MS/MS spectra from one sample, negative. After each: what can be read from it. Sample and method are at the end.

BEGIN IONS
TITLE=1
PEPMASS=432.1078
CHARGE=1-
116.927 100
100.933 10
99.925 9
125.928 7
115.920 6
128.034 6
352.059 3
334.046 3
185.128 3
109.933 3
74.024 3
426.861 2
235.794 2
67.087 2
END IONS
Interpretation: No annotation. Eluted at 124 s. CE 40.

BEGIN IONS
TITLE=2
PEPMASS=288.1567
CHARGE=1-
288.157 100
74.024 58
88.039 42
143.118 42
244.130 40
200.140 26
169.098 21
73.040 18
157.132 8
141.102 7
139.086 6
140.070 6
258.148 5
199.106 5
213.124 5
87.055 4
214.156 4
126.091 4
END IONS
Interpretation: The ion is C12H22N3O5-. Estimated probability 1.00. Eluted at 124 s. CE 40.
Peak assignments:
- 288.157 = C12H22N3O5- precursor
- 213.124 = C10H17N2O3- loss of C2H5NO2
- 200.140 = C9H18N3O2- loss of C3H4O3
- 199.106 = C9H15N2O3- loss of C3H7NO2
- 169.098 = C8H13N2O2-
- 157.132 = C8H17N2O-
- 143.118 = C7H15N2O-
- 141.102 = C7H13N2O-
- 140.070 = C7H10NO2-
- 139.086 = C7H11N2O-
- 126.091 = C7H12NO-
- 88.039 = C3H6NO2-
- 87.055 = C3H7N2O-
- 74.024 = C2H4NO2-
- 73.040 = C2H5N2O-

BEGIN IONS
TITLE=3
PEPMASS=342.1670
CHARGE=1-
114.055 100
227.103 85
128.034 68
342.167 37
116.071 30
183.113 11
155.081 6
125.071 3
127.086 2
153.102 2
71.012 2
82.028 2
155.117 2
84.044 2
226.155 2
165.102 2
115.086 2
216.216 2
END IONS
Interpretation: The ion is C15H24N3O6-. Likely class: Carboxylic acids and derivatives. Estimated probability 0.99. Eluted at 124 s. CE 40.
Peak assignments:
- 342.167 = C15H24N3O6- precursor
- 227.103 = C10H15N2O4-
- 183.113 = C9H15N2O2-
- 155.081 = C7H11N2O2-
- 128.034 = C5H6NO3-
- 116.071 = C5H10NO2-
- 114.055 = C5H8NO2-
